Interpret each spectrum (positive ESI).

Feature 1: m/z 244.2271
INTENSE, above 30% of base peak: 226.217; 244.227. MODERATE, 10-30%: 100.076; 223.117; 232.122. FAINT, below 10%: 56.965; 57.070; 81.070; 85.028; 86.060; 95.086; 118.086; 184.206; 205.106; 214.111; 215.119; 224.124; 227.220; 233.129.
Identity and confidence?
Composition C14H30NO2+; not identified further. Observed at 288 s.
Fragment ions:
226.217: C14H28NO+
244.227: precursor

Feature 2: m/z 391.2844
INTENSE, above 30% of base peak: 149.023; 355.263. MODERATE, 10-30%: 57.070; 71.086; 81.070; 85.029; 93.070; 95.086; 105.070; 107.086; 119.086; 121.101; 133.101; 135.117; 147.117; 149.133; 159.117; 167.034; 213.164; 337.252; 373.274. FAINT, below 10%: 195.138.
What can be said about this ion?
Composition C24H39O4+; not identified further. Class: Steroids and steroid derivatives. Observed at 292 s.
Fragment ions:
57.070: C4H9+
71.086: C5H11+
81.070: C6H9+
85.029: C4H5O2+
93.070: C7H9+
95.086: C7H11+
105.070: C8H9+
107.086: C8H11+
119.086: C9H11+
121.101: C9H13+
135.117: C10H15+
147.117: C11H15+
149.023: C8H5O3+
149.133: C11H17+
159.117: C12H15+
167.034: C8H7O4+
195.138: C12H19O2+
213.164: C16H21+
337.252: C24H33O+
355.263: C24H35O2+
373.274: C24H37O3+

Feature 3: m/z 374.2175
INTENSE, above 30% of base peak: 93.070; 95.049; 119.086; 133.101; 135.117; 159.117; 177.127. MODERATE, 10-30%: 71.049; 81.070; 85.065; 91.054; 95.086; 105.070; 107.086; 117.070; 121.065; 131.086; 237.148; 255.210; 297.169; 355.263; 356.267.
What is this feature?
Likely formula C18H28O7 ([M+NH4]+, ion C18H32NO7+). Observed at 286 s.
Fragment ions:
71.049: C4H7O+
81.070: C6H9+
85.065: C5H9O+
91.054: C7H7+
93.070: C7H9+
95.049: C6H7O+
95.086: C7H11+
105.070: C8H9+
107.086: C8H11+
117.070: C9H9+
119.086: C9H11+
121.065: C8H9O+
131.086: C10H11+
135.117: C10H15+
159.117: C12H15+
177.127: C12H17O+
237.148: C14H21O3+
297.169: C16H25O5+

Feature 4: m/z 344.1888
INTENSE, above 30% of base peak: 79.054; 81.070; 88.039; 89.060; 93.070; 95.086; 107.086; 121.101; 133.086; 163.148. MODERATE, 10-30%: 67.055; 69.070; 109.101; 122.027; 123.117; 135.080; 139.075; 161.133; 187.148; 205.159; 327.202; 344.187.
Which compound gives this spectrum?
Ion formula probably C17H30NO4S+. Observed at 288 s.
Fragment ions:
67.055: C5H7+
69.070: C5H9+
79.054: C6H7+
81.070: C6H9+
88.039: C3H6NO2+
93.070: C7H9+
95.086: C7H11+
107.086: C8H11+
109.101: C8H13+
121.101: C9H13+
122.027: C3H8NO2S+
123.117: C9H15+
135.080: C9H11O+
139.075: C8H11O2+
161.133: C12H17+
163.148: C12H19+
187.148: C14H19+
205.159: C14H21O+
344.187: precursor

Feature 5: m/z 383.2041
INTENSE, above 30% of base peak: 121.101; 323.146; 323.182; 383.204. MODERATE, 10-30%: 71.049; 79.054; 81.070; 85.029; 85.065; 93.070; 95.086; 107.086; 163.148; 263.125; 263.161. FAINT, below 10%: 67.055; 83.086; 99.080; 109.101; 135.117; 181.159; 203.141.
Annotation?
Likely formula C18H32O7 ([M+Na]+, ion C18H32NaO7+). Observed at 285 s.
Fragment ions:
67.055: C5H7+
71.049: C4H7O+
79.054: C6H7+
81.070: C6H9+
83.086: C6H11+
85.029: C4H5O2+
85.065: C5H9O+
93.070: C7H9+
95.086: C7H11+
99.080: C6H11O+
107.086: C8H11+
109.101: C8H13+
121.101: C9H13+
135.117: C10H15+
163.148: C12H19+
181.159: C12H21O+
203.141: C12H20NaO+
263.125: C13H20NaO4+
263.161: C14H24NaO3+
323.146: C15H24NaO6+
323.182: C16H28NaO5+
383.204: precursor

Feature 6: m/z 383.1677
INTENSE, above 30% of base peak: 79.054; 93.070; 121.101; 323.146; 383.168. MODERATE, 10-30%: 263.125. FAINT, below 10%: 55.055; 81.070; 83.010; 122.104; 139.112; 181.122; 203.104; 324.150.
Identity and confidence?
Likely formula C17H28O8 ([M+Na]+, ion C17H28NaO8+). Class: Carboxylic acids and derivatives. Observed at 291 s.
Possible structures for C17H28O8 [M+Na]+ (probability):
6% 4,6,8-triacetyloxynonan-2-yl acetate, CC(=O)OC(C)CC(CC(CC(C)OC(C)=O)OC(C)=O)OC(C)=O
4% [(2R,3R,4R,5S)-3,4,5-triacetyloxynonan-2-yl] acetate, CCCCC(OC(C)=O)C(OC(C)=O)C(OC(C)=O)C(C)OC(C)=O
90% none of these
Fragment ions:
79.054: C6H7+
83.010: C2H4NaO2+
93.070: C7H9+
121.101: C9H13+
263.125: C13H20NaO4+
323.146: C15H24NaO6+
383.168: precursor

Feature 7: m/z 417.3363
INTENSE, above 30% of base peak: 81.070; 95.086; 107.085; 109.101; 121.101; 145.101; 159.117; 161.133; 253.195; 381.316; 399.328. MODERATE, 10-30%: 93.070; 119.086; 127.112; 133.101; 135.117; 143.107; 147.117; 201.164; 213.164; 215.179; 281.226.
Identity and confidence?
Composition C27H45O3+; not identified further. Class: Steroids and steroid derivatives. Observed at 297 s.
Fragment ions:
81.070: C6H9+
93.070: C7H9+
95.086: C7H11+
107.085: C8H11+
109.101: C8H13+
119.086: C9H11+
121.101: C9H13+
127.112: C8H15O+
135.117: C10H15+
143.107: C8H15O2+
145.101: C11H13+
147.117: C11H15+
159.117: C12H15+
161.133: C12H17+
201.164: C15H21+
213.164: C16H21+
215.179: C16H23+
381.316: C27H41O+
399.328: C27H43O2+

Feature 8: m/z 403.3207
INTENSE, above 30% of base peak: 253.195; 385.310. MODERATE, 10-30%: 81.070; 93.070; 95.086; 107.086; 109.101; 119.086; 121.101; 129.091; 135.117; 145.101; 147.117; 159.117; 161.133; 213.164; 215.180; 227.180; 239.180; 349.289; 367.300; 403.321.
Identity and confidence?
Composition C26H43O3+; not identified further. Class: Steroids and steroid derivatives. Observed at 291 s.
Fragment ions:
81.070: C6H9+
93.070: C7H9+
95.086: C7H11+
107.086: C8H11+
109.101: C8H13+
119.086: C9H11+
121.101: C9H13+
129.091: C7H13O2+
135.117: C10H15+
145.101: C11H13+
147.117: C11H15+
159.117: C12H15+
161.133: C12H17+
213.164: C16H21+
215.180: C16H23+
227.180: C17H23+
349.289: C26H37+
367.300: C26H39O+
385.310: C26H41O2+
403.321: precursor

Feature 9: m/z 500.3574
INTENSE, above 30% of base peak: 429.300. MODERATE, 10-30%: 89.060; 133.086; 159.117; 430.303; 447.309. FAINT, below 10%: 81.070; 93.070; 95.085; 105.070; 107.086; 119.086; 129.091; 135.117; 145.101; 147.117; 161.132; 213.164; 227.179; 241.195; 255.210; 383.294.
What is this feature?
Level 3: related to the [M+NH4]+ ion of trihydroxycholestanoic acid, CC(CCCC(C)C1CCC2C3C(O)CC4CC(O)CCC4(C)C3CC(O)C12C)C(=O)O, with +O2 (+31.9898 Da). Ion C27H50NO7+, neutral C27H46O7. The formula is firmer than the structure. Observed at 289 s.
Fragment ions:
81.070: C6H9+
93.070: C7H9+
95.085: C7H11+
105.070: C8H9+
107.086: C8H11+
119.086: C9H11+
129.091: C7H13O2+
135.117: C10H15+
145.101: C11H13+
147.117: C11H15+
159.117: C12H15+
161.132: C12H17+
213.164: C16H21+
227.179: C17H23+
241.195: C18H25+
255.210: C19H27+
429.300: C27H41O4+
447.309: C27H43O5+

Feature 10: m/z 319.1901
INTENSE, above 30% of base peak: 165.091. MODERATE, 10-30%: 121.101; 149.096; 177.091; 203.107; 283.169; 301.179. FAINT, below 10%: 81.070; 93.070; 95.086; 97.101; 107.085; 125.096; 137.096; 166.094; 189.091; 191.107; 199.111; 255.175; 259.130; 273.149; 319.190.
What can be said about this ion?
Composition C19H27O4+; not identified further. Observed at 295 s.
Fragment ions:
81.070: C6H9+
93.070: C7H9+
95.086: C7H11+
97.101: C7H13+
107.085: C8H11+
121.101: C9H13+
125.096: C8H13O+
137.096: C9H13O+
149.096: C10H13O+
165.091: C10H13O2+
177.091: C11H13O2+
189.091: C12H13O2+
191.107: C12H15O2+
199.111: C14H15O+
203.107: C13H15O2+
255.175: C18H23O+
273.149: C17H21O3+
283.169: C19H23O2+
301.179: C19H25O3+
319.190: precursor

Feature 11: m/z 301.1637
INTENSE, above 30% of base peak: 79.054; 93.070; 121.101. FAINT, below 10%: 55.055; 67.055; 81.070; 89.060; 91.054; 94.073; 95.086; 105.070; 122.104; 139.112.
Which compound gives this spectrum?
Likely formula C15H24O6 ([M+H]+, ion C15H25O6+). Observed at 292 s.
Fragment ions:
55.055: C4H7+
79.054: C6H7+
93.070: C7H9+
121.101: C9H13+

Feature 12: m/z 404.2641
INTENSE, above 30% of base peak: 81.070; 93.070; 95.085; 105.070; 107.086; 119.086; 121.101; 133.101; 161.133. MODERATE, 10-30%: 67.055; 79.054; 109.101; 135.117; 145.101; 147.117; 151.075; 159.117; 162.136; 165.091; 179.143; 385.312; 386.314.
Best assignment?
Likely formula C20H34O7 ([M+NH4]+, ion C20H38NO7+). Observed at 294 s.
Fragment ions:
67.055: C5H7+
79.054: C6H7+
81.070: C6H9+
93.070: C7H9+
95.085: C7H11+
105.070: C8H9+
107.086: C8H11+
109.101: C8H13+
119.086: C9H11+
121.101: C9H13+
135.117: C10H15+
145.101: C11H13+
147.117: C11H15+
151.075: C9H11O2+
159.117: C12H15+
161.133: C12H17+
165.091: C10H13O2+
179.143: C12H19O+

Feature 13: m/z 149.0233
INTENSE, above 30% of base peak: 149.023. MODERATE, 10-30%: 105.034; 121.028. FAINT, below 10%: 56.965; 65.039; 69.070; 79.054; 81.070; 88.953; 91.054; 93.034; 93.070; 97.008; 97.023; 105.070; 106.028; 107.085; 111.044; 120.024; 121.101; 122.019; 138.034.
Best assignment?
Composition C8H5O3+; not identified further. Observed at 295 s.
Fragment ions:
65.039: C5H5+
93.034: C6H5O+
105.034: C7H5O+
121.028: C7H5O2+
149.023: precursor

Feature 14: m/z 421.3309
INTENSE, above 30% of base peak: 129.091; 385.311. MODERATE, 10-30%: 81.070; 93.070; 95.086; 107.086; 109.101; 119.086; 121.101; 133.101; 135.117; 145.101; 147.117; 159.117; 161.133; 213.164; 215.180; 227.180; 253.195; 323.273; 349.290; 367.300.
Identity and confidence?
Composition C26H45O4+; not identified further. Class: Steroids and steroid derivatives. Observed at 290 s.
Fragment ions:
81.070: C6H9+
93.070: C7H9+
95.086: C7H11+
107.086: C8H11+
109.101: C8H13+
119.086: C9H11+
121.101: C9H13+
129.091: C7H13O2+
135.117: C10H15+
145.101: C11H13+
147.117: C11H15+
159.117: C12H15+
161.133: C12H17+
213.164: C16H21+
215.180: C16H23+
227.180: C17H23+
323.273: C24H35+
349.290: C26H37+
367.300: C26H39O+
385.311: C26H41O2+

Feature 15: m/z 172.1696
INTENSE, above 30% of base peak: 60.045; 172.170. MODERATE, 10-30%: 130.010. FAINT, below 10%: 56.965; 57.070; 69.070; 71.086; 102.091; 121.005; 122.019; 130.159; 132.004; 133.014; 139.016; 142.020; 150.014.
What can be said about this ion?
Likely formula C10H21NO ([M+H]+, ion C10H22NO+). Class: Carboxylic acids and derivatives. Observed at 294 s.
Possible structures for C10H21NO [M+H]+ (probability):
18% N-octylacetamide, CCCCCCCCNC(C)=O
4% N-(6-methylheptyl)acetamide, CC(=O)NCCCCCC(C)C
3% CCC(C)CCCCNC(C)=O (in silico)
75% none of these
Fragment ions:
57.070: C4H9+
60.045: C2H6NO+
69.070: C5H9+
71.086: C5H11+
172.170: precursor

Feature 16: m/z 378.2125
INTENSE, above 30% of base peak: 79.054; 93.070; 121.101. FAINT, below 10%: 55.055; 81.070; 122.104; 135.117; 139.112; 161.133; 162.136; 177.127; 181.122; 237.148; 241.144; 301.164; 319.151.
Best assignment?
Likely formula C17H28O8 ([M+NH4]+, ion C17H32NO8+). Class: Carboxylic acids and derivatives. Observed at 293 s.
Possible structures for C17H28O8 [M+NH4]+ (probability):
21% 4,6,8-triacetyloxynonan-2-yl acetate, CC(=O)OC(C)CC(CC(CC(C)OC(C)=O)OC(C)=O)OC(C)=O
14% [5-acetyloxy-3,3-bis(2-acetyloxyethyl)pentyl] acetate, CC(=O)OCCC(CCOC(C)=O)(CCOC(C)=O)CCOC(C)=O
6% [(2R,3R,4R,5S)-3,4,5-triacetyloxynonan-2-yl] acetate, CCCCC(OC(C)=O)C(OC(C)=O)C(OC(C)=O)C(C)OC(C)=O
59% none of these
Fragment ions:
79.054: C6H7+
93.070: C7H9+
121.101: C9H13+
237.148: C14H21O3+
301.164: C15H25O6+

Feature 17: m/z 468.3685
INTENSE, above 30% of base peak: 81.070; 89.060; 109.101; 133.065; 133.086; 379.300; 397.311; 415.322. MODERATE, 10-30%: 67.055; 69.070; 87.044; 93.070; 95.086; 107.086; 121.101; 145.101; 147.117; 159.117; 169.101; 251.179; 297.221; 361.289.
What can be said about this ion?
Likely formula C27H46O5 ([M+NH4]+, ion C27H50NO5+). Class: Steroids and steroid derivatives. Observed at 287 s.
Fragment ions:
67.055: C5H7+
69.070: C5H9+
81.070: C6H9+
87.044: C4H7O2+
93.070: C7H9+
95.086: C7H11+
107.086: C8H11+
109.101: C8H13+
121.101: C9H13+
133.065: C9H9O+
145.101: C11H13+
147.117: C11H15+
159.117: C12H15+
169.101: C13H13+
251.179: C19H23+
379.300: C27H39O+
397.311: C27H41O2+
415.322: C27H43O3+

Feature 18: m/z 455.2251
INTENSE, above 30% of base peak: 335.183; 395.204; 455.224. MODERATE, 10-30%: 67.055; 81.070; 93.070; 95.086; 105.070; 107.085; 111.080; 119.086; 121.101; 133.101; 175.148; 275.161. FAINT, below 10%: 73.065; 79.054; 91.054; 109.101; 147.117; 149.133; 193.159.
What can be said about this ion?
Likely formula C21H36O9 ([M+Na]+, ion C21H36NaO9+). Class: Carboxylic acids and derivatives. Observed at 293 s.
Fragment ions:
67.055: C5H7+
73.065: C4H9O+
79.054: C6H7+
81.070: C6H9+
91.054: C7H7+
93.070: C7H9+
95.086: C7H11+
105.070: C8H9+
107.085: C8H11+
109.101: C8H13+
111.080: C7H11O+
119.086: C9H11+
121.101: C9H13+
147.117: C11H15+
149.133: C11H17+
175.148: C13H19+
193.159: C13H21O+
275.161: C15H24NaO3+
335.183: C17H28NaO5+
395.204: C19H32NaO7+
455.224: precursor

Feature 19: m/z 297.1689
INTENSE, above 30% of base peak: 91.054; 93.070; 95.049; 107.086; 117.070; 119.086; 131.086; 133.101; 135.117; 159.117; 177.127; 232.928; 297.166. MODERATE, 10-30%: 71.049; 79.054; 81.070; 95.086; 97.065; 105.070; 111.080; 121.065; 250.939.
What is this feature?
Level 4: C16H25O5+. Observed at 287 s.
Fragment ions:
71.049: C4H7O+
79.054: C6H7+
81.070: C6H9+
91.054: C7H7+
93.070: C7H9+
95.049: C6H7O+
95.086: C7H11+
97.065: C6H9O+
105.070: C8H9+
107.086: C8H11+
111.080: C7H11O+
117.070: C9H9+
119.086: C9H11+
121.065: C8H9O+
131.086: C10H11+
135.117: C10H15+
159.117: C12H15+
177.127: C12H17O+
297.166: precursor

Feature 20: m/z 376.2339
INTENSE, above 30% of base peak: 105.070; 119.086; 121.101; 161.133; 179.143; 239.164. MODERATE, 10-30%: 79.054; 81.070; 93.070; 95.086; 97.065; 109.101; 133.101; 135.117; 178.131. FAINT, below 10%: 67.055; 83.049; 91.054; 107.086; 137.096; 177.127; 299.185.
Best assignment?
Likely formula C18H30O7 ([M+NH4]+, ion C18H34NO7+). Observed at 288 s.
Fragment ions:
67.055: C5H7+
79.054: C6H7+
81.070: C6H9+
83.049: C5H7O+
91.054: C7H7+
93.070: C7H9+
95.086: C7H11+
97.065: C6H9O+
105.070: C8H9+
107.086: C8H11+
109.101: C8H13+
119.086: C9H11+
121.101: C9H13+
135.117: C10H15+
137.096: C9H13O+
161.133: C12H17+
177.127: C12H17O+
179.143: C12H19O+
239.164: C14H23O3+
299.185: C16H27O5+

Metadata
Species: Homo sapiens
Acquired on: Q Exactive
Study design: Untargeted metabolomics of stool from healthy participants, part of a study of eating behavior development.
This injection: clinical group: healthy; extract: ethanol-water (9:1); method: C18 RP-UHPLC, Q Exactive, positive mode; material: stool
Dataset: SEED Group - Eating behavior development in infants
Keywords: Metabolomics
